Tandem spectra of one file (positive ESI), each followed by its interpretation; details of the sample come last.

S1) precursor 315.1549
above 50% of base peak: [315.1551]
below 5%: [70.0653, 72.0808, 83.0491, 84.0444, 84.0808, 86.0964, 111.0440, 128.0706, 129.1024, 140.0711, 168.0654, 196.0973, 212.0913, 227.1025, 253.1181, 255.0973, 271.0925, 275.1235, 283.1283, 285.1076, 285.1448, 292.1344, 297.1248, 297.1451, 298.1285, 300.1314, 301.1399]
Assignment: Tentative composition C14H23N2O6+. Eluted at 409 s.
Assigned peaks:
- 70.0653 C4H8N+
- 72.0808 C4H10N+
- 83.0491 C5H7O+
- 84.0444 C4H6NO+
- 84.0808 C5H10N+
- 86.0964 C5H12N+
- 111.0440 C6H7O2+
- 128.0706 C6H10NO2+ (loss of C8H13NO4)
- 129.1024 C6H13N2O+ (loss of C8H10O5)
- 140.0711 C7H10NO2+ (loss of C7H13NO4)
- 168.0654 C8H10NO3+ (loss of C6H13NO3)
- 196.0973 C10H14NO3+ (loss of C4H9NO3)
- 212.0913 C10H14NO4+ (loss of C4H9NO2)
- 227.1025 C10H15N2O4+ (loss of C4H8O2)
- 253.1181 C12H17N2O4+ (loss of C2H6O2)
- 255.0973 C11H15N2O5+ (loss of C3H8O)
- 271.0925 C11H15N2O6+ (loss of C3H8)
- 275.1235 C11H19N2O6+ (loss of C3H4)
- 283.1283 C13H19N2O5+ (loss of CH4O)
- 285.1076 C12H17N2O6+ (loss of C2H6)
- 285.1448 C13H21N2O5+ (loss of CH2O)
- 297.1451 C14H21N2O5+ (loss of H2O)
- 298.1285 C14H20NO6+ (loss of NH3)
- 300.1314 C13H20N2O6+•
- 301.1399 C13H21N2O6+ (loss of CH2)
- 315.1551 C14H23N2O6+ precursor

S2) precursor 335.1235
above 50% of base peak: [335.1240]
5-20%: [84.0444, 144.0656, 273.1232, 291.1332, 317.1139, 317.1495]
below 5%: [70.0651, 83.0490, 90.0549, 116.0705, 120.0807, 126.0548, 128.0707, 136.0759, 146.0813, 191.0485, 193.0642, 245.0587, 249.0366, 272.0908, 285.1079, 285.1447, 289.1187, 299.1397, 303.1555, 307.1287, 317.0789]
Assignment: Ion C16H19N2O6+, likely [M+H]+ of C16H18N2O6; structure open. Eluted at 420 s.
Assigned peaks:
- 70.0651 C4H8N+
- 83.0490 C5H7O+
- 84.0444 C4H6NO+
- 90.0549 C3H8NO2+
- 116.0705 C5H10NO2+
- 120.0807 C8H10N+
- 126.0548 C6H8NO2+
- 128.0707 C6H10NO2+
- 136.0759 C8H10NO+ (loss of C8H9NO5)
- 144.0656 C6H10NO3+ (loss of C10H9NO3)
- 146.0813 C6H12NO3+ (loss of C10H7NO3)
- 193.0642 C14H9O+ (loss of C2H10N2O5)
- 273.1232 C15H17N2O3+ (loss of CH2O3)
- 285.1079 C12H17N2O6+ (loss of C4H2)
- 289.1187 C15H17N2O4+ (loss of CH2O2)
- 291.1332 C15H19N2O4+ (loss of CO2)
- 307.1287 C15H19N2O5+ (loss of CO)
- 317.1139 C16H17N2O5+ (loss of H2O)
- 335.1240 C16H19N2O6+ precursor

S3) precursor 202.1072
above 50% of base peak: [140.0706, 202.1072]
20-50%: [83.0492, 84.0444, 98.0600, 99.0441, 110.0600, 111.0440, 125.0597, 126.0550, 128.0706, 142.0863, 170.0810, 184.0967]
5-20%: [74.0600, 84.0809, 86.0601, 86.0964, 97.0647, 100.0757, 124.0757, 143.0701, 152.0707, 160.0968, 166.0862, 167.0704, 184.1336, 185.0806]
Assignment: No confident match or formula. Eluted at 431 s.

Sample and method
Source given for the study: environmental samples
Study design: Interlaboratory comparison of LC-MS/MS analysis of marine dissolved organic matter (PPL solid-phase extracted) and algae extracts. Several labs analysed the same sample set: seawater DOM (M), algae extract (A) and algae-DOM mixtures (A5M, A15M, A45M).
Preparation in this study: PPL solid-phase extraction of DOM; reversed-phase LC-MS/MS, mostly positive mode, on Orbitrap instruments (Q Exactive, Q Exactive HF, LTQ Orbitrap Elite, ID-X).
Extract: PPL solid-phase extraction
Method: laboratory 24
Material: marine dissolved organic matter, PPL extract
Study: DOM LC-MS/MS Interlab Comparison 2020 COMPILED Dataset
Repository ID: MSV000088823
